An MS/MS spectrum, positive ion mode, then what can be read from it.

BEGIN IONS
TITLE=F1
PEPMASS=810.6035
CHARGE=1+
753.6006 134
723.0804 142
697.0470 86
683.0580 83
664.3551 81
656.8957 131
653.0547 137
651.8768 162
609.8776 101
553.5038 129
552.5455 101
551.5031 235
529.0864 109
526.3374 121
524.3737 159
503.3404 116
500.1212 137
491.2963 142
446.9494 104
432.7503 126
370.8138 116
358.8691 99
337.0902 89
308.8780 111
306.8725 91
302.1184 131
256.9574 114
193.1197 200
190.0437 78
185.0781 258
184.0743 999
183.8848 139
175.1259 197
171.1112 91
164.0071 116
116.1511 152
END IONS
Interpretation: Fragments: 551.5031 C35H67O4+, 524.3737 C26H55NO7P+, 302.1184 C20H16NO2+. phosphatidylcholine; PC 38:4; C46H84NO8P; [M+H]+. It comes off at 7.1 min.

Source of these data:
Acquired on: maXis
Run type: blank
Data set: CF Strains ASM Media
Tags: Cystic Fibrosis, isolates, pathogen
